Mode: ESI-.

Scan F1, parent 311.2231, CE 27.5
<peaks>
57.0346:530 [C3H5O-]
59.0140:320 [C2H3O2-]
85.0297:150 [C4H5O2-]
87.0452:1260 [C4H7O2-]
97.0297:100
125.0976:140 [C8H13O- loss of C10H18O3]
139.1132:140 [C9H15O- loss of C9H16O3]
171.1028:220 [C9H15O3- loss of C9H16O]
197.1188:140 [C11H17O3- loss of C7H14O]
198.1219:110
211.1338:180 [C12H19O3- loss of C6H12O]
211.1615:170
223.1705:3159 [C14H23O2- loss of C4H8O2]
224.1741:280
235.1712:300 [C15H23O2- loss of C3H8O2]
275.2015:430 [C18H27O2- loss of 2 H2O]
293.2108:2410
294.2146:200
311.2227:10000 [C18H31O4- (precursor)]
</peaks>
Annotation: The ion is C18H31O4-. Class: Fatty Acyls. (p = 1.00).

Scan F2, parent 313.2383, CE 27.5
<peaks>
57.0344:130 [C3H5O-]
59.0139:100 [C2H3O2-]
71.0140:70 [C3H3O2-]
121.0295:140 [C7H5O2- loss of C11H28O2]
125.0975:120 [C8H13O- loss of C10H20O3]
127.1128:180 [C8H15O- loss of C10H18O3]
139.1132:100 [C9H15O- loss of C9H18O3]
141.1285:80 [C9H17O- loss of C9H16O3]
145.0288:110
155.1080:300 [C9H15O2- loss of C9H18O2]
156.8521:50
171.1028:520 [C9H15O3- loss of C9H18O]
201.1129:270 [C10H17O4- loss of C8H16]
207.1005:220
245.1904:110
267.2341:140 [C17H31O2- loss of CH2O2]
277.2171:120 [C18H29O2- loss of 2 H2O]
283.0233:70
284.3561:50
295.2275:760 [C18H31O3- loss of H2O]
296.2305:70
298.0486:110
311.2224:180
313.2386:10000 [C18H33O4- (precursor)]
</peaks>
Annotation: The ion is C18H33O4-. Class: Fatty Acyls. (p = 1.00).

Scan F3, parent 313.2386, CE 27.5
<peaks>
59.0138:180 [C2H3O2-]
71.0502:90 [C4H7O-]
83.0504:120 [C5H7O-]
96.9603:70
99.0817:160 [C6H11O-]
103.0630:70
121.0298:90 [C7H5O2- loss of C11H28O2]
123.0452:50 [C7H7O2- loss of C11H26O2]
125.0975:110 [C8H13O- loss of C10H20O3]
127.1132:290 [C8H15O- loss of C10H18O3]
139.1131:170 [C9H15O- loss of C9H18O3]
141.1287:220 [C9H17O- loss of C9H16O3]
155.1082:110 [C9H15O2- loss of C9H18O2]
165.0919:80 [C10H13O2- loss of C8H20O2]
169.1593:120 [C11H21O- loss of C7H12O3]
170.8838:50
171.1031:150 [C9H15O3- loss of C9H18O]
183.1334:50
199.0976:50 [C10H15O4- loss of C8H18]
201.1135:990 [C10H17O4- loss of C8H16]
202.1169:90
238.8751:60
277.2178:140 [C18H29O2- loss of 2 H2O]
283.0243:60
293.2126:160
295.2262:630
298.0485:110
311.2233:100
313.2386:10000 [C18H33O4- (precursor)]
</peaks>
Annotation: The ion is C18H33O4-. Class: Fatty Acyls. (p = 1.00).

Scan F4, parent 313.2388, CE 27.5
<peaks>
251.2382:6709 [C17H31O- loss of CH2O3]
252.2417:660
295.2280:2539 [C18H31O3- loss of H2O]
296.2311:230
313.2388:10000 [C18H33O4- (precursor)]
</peaks>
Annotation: The ion is C18H33O4-. Class: Fatty Acyls. (p = 1.00).

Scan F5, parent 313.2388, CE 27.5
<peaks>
75.0088:10000 [C2H3O3-]
255.2333:2710 [C16H31O2- loss of C2H2O2]
313.2388:390 [C18H33O4- (precursor)]
</peaks>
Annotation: The ion is C18H33O4-. (p = 0.93).

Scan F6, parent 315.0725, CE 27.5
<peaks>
108.0219:10000 [C6H4O2-•]
109.0299:2700 [C6H5O2-]
152.0117:6230 [C7H4O4-•]
153.0197:2230 [C7H5O4- loss of C6H10O5]
315.0724:6660 [C13H15O9- (precursor)]
</peaks>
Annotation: Ion C13H15O9-, likely [M-H]- of C13H16O9; structure open. Class: Organooxygen compounds. (p = 1.00).
Chance of each structure for C13H16O9 [M-H]-: gentisic acid 5-O-beta-glucoside, O=C(O)c1cc(OC2OC(CO)C(O)C(O)C2O)ccc1O, p=15% | Protocatechuic acid 4-O-beta-glucoside, O=C(O)c1ccc(OC2OC(CO)C(O)C(O)C2O)c(O)c1, p=4% | 2,3-dihydroxybenzoic acid 3-O-glucoside, O=C(O)c1cccc(OC2OC(CO)C(O)C(O)C2O)c1O, p=3% | 2,5-dihydroxybenzoic acid 2-O-glucoside, O=C(O)c1cc(O)ccc1OC1OC(CO)C(O)C(O)C1O, p=3% | not listed, p=75%

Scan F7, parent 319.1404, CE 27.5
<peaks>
59.0139:10000 [C2H3O2-]
71.0139:2710 [C3H3O2-]
73.0296:2510 [C3H5O2-]
83.0140:830 [C4H3O2-]
85.0296:700 [C4H5O2-]
89.0245:520 [C3H5O3-]
101.0245:2080 [C4H5O3-]
113.0246:910 [C5H5O3-]
135.0457:530 [C8H7O2- loss of C6H16O6]
156.9972:620
161.0242:370
231.0668:830 [C13H11O4- loss of CH12O4]
319.1364:330
</peaks>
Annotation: The ion is C14H23O8-. (p = 1.00).

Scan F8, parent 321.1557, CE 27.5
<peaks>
59.0138:10000 [C2H3O2-]
71.0139:1479 [C3H3O2-]
85.0297:310
89.0245:1840 [C3H5O3-]
101.0246:1020 [C4H5O3-]
113.0247:700 [C5H5O3-]
119.0351:930 [C4H7O4-]
</peaks>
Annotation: Ion C14H25O8-, likely [M-H]- of C14H26O8; structure open. (p = 0.70).

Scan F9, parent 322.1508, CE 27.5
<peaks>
59.0138:10000 [C2H3O2-]
160.0616:570 [C6H10NO4- loss of C7H14O4]
</peaks>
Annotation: The ion is C13H24NO8-. (p = 0.95).

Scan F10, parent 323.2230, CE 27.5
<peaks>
59.0138:1379 [C2H3O2-]
69.9871:570
71.0502:780 [C4H7O-]
96.9602:1580
97.0661:380
119.0504:620 [C8H7O-]
121.1024:1560 [C9H13-]
123.0814:320
125.0975:1240 [C8H13O- loss of C11H18O3]
137.0975:1390 [C9H13O- loss of C10H18O3]
149.0975:640 [C10H13O- loss of C9H18O3]
171.1031:2050 [C9H15O3- loss of C10H16O]
185.1185:1550 [C10H17O3- loss of C9H14O]
197.1181:510 [C11H17O3- loss of C8H14O]
217.1604:320
273.1863:740 [C18H25O2- loss of CH6O2]
291.1968:10000 [C18H27O3- loss of CH4O]
292.1982:730
305.2121:3821 [C19H29O3- loss of H2O]
306.2162:360
323.2229:8760 [C19H31O4- (precursor)]
</peaks>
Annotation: Ion C19H31O4-, likely [M-H]- of C19H32O4; structure open. Class: Fatty Acyls. (p = 0.98).

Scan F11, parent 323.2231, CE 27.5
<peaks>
57.0345:190
59.0138:1170 [C2H3O2-]
71.0139:200
80.0268:210
83.0504:200
85.0296:190
96.9601:240
109.0660:220
111.0817:190
119.0502:570 [C8H7O-]
123.0456:360 [C7H7O2-]
123.0817:670 [C8H11O-]
137.0977:610 [C9H13O- loss of C10H18O3]
139.1128:450 [C9H15O- loss of C10H16O3]
151.0766:240
152.0848:450
167.1079:200
171.1025:560 [C9H15O3- loss of C10H16O]
177.1291:650 [C12H17O- loss of C7H14O3]
187.1127:290
193.1235:220
195.1393:1331 [C12H19O2- loss of C7H12O2]
211.1337:310 [C12H19O3- loss of C7H12O]
221.1185:2649 [C13H17O3- loss of C6H14O]
221.1546:420 [C14H21O2- loss of C5H10O2]
247.2078:220
253.1447:2681 [C14H21O4- loss of C5H10]
254.1495:310
273.1860:360 [C18H25O2- loss of CH6O2]
291.1970:6040 [C18H27O3- loss of CH4O]
292.2005:470
305.2122:2671 [C19H29O3- loss of H2O]
306.2165:250
308.1993:730 [C18H28O4-•]
323.2229:10000 [C19H31O4- (precursor)]
</peaks>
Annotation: Ion C19H31O4-, likely [M-H]- of C19H32O4; structure open. (p = 0.99).

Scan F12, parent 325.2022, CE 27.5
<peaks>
71.0138:450 [C3H3O2-]
83.0503:1040 [C5H7O-]
84.0218:420
97.0660:490 [C6H9O-]
99.0816:430 [C6H11O-]
115.0769:310
125.0975:490 [C8H13O-]
127.0765:1150 [C7H11O2- loss of C11H18O3]
155.1082:320
163.1131:620 [C11H15O- loss of C7H14O4]
165.1284:420 [C11H17O- loss of C7H12O4]
171.1024:440 [C9H15O3- loss of C9H14O2]
185.1182:1250 [C10H17O3- loss of C8H12O2]
197.1185:1630 [C11H17O3- loss of C7H12O2]
209.1184:10000 [C12H17O3- loss of C6H12O2]
210.1219:670
227.1289:360
238.1210:590
289.1811:700 [C18H25O3- loss of 2 H2O]
307.1916:7798 [C18H27O4- loss of H2O]
308.1954:670
325.2021:3640 [C18H29O5- (precursor)]
</peaks>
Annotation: Ion C18H29O5-, likely [M-H]- of C18H30O5; structure open. (p = 0.99).

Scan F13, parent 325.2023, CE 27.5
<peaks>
57.0346:500 [C3H5O-]
59.0139:550 [C2H3O2-]
71.0503:310
80.0269:560
84.0218:810
97.0659:900 [C6H9O-]
123.0815:600 [C8H11O-]
125.0974:7959 [C8H13O-]
126.1006:440
137.0974:3989 [C9H13O- loss of C9H16O4]
153.0919:620 [C9H13O2- loss of C9H16O3]
155.1083:1090 [C9H15O2- loss of C9H14O3]
171.1028:650 [C9H15O3- loss of C9H14O2]
209.1190:930 [C12H17O3- loss of C6H12O2]
227.1291:400 [C12H19O4- loss of C6H10O]
279.1968:320
281.2113:360
289.1823:960 [C18H25O3- loss of 2 H2O]
307.1919:10000 [C18H27O4- loss of H2O]
308.1948:970
325.2026:2250 [C18H29O5- (precursor)]
</peaks>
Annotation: Ion C18H29O5-, likely [M-H]- of C18H30O5; structure open. Class: Fatty Acyls. (p = 0.98).

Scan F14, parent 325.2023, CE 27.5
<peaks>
57.0346:2061 [C3H5O-]
59.0139:5039 [C2H3O2-]
69.0348:1890 [C4H5O-]
80.0268:1140 [C5H4O-•]
83.0140:1479 [C4H3O2-]
83.0504:1851 [C5H7O-]
85.0294:1150 [C4H5O2-]
95.0505:1200 [C6H7O-]
97.0661:3091 [C6H9O-]
123.0453:1250 [C7H7O2-]
123.0820:1840 [C8H11O-]
125.0975:10000 [C8H13O-]
128.1383:800
135.0814:1090 [C9H11O- loss of C9H18O4]
137.0975:4209 [C9H13O- loss of C9H16O4]
155.1078:1140 [C9H15O2- loss of C9H14O3]
163.1129:2140 [C11H15O- loss of C7H14O4]
165.1287:1120 [C11H17O- loss of C7H12O4]
167.1076:3240 [C10H15O2- loss of C8H14O3]
185.1184:2200 [C10H17O3- loss of C8H12O2]
207.1034:2529 [C12H15O3- loss of C6H14O2]
209.1181:4160 [C12H17O3- loss of C6H12O2]
213.1536:870
225.1138:1130 [C12H17O4- loss of C6H12O]
227.1263:1100
289.1812:1650 [C18H25O3- loss of 2 H2O]
307.1921:8418 [C18H27O4- loss of H2O]
325.2028:1990 [C18H29O5- (precursor)]
</peaks>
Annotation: Ion C18H29O5-, likely [M-H]- of C18H30O5; structure open. Class: Fatty Acyls. (p = 0.93).

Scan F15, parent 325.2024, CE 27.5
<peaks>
57.0345:540 [C3H5O-]
59.0139:540 [C2H3O2-]
80.0268:650
83.0504:400 [C5H7O-]
84.0218:740
97.0661:1130 [C6H9O-]
123.0819:500 [C8H11O-]
125.0974:7148 [C8H13O-]
127.1130:340
137.0974:3779 [C9H13O- loss of C9H16O4]
155.1080:1070 [C9H15O2- loss of C9H14O3]
171.1028:550 [C9H15O3- loss of C9H14O2]
209.1184:1070 [C12H17O3- loss of C6H12O2]
227.1286:350
281.2123:380
289.1810:850 [C18H25O3- loss of 2 H2O]
307.1918:10000 [C18H27O4- loss of H2O]
308.1957:1090
325.2013:1910 [C18H29O5- (precursor)]
</peaks>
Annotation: Ion C18H29O5-, likely [M-H]- of C18H30O5; structure open. Class: Fatty Acyls. (p = 0.98).

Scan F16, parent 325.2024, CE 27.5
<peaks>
57.0345:400 [C3H5O-]
58.0060:410
59.0139:430 [C2H3O2-]
73.0296:710 [C3H5O2-]
97.0659:1200 [C6H9O-]
115.0769:380
123.0818:570 [C8H11O-]
125.0974:7090 [C8H13O-]
127.0765:380
127.1132:400 [C8H15O- loss of C10H14O4]
141.0925:6182 [C8H13O2- loss of C10H16O3]
151.1134:590 [C10H15O- loss of C8H14O4]
153.1286:610 [C10H17O- loss of C8H12O4]
155.1080:350
171.1029:530 [C9H15O3- loss of C9H14O2]
187.0979:970 [C9H15O4- loss of C9H14O]
197.1187:1360 [C11H17O3- loss of C7H12O2]
199.1343:3149 [C11H19O3- loss of C7H10O2]
201.1135:5278 [C10H17O4- loss of C8H12O]
202.1173:320
209.1188:670 [C12H17O3- loss of C6H12O2]
215.1291:550 [C11H19O4- loss of C7H10O]
227.1292:10000 [C12H19O4- loss of C6H10O]
228.1322:760
229.1447:1801 [C12H21O4- loss of C6H8O]
263.2020:640 [C17H27O2- loss of CH2O3]
289.1814:590 [C18H25O3- loss of 2 H2O]
297.2072:940 [C17H29O4- loss of CO]
307.1917:2629 [C18H27O4- loss of H2O]
325.2024:2000 [C18H29O5- (precursor)]
</peaks>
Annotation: Ion C18H29O5-, likely [M-H]- of C18H30O5; structure open. (p = 0.99).

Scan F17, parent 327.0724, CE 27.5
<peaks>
55.0187:320
57.0346:1870 [C3H5O-]
59.0137:480 [C2H3O2-]
71.0139:1100 [C3H3O2-]
73.0294:430 [C3H5O2-]
75.0086:710 [C2H3O3-]
83.0139:900 [C4H3O2-]
84.0217:310
85.0296:10000 [C4H5O2-]
87.0089:1090 [C3H3O3-]
93.0347:440 [C6H5O-]
101.0246:590 [C4H5O3-]
105.0194:530 [C3H5O4-]
111.0090:2480 [C5H3O3-]
121.0297:1750 [C7H5O2-]
129.0196:4050 [C5H5O4- loss of C9H10O5]
135.0453:1281 [C8H7O2- loss of C6H8O7]
165.0406:3301 [C5H9O6- loss of C9H6O3]
179.0348:500 [C9H7O4- loss of C5H8O5]
205.0352:1630 [C7H9O7- loss of C7H6O2]
</peaks>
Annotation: Ion C14H15O9-, likely [M-H]- of C14H16O9; structure open. (p = 0.95).

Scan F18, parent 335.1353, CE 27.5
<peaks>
58.0060:400
59.0139:8208 [C2H3O2-]
71.0139:5498 [C3H3O2-]
72.9932:520 [C2HO3-]
83.0139:310
85.0295:1680 [C4H5O2-]
87.0088:310
89.0246:4971 [C3H5O3-]
95.0141:290
99.0089:340 [C4H3O3-]
101.0245:3689 [C4H5O3-]
113.0247:2170 [C5H5O3-]
119.0353:2371 [C4H7O4-]
120.9965:260
143.0350:330 [C6H7O4- loss of C8H16O5]
155.0716:820 [C8H11O3- loss of C6H12O6]
161.0242:280
161.0457:380 [C6H9O5- loss of C8H14O4]
173.0817:660 [C8H13O4- loss of C6H10O5]
179.0558:360 [C6H11O6- loss of C8H12O3]
335.1352:10000 [C14H23O9- (precursor)]
</peaks>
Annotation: The ion is C14H23O9-. (p = 1.00).

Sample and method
Species named by the depositors: Phyllostachys edulis
Acquired on: Q Exactive
Study: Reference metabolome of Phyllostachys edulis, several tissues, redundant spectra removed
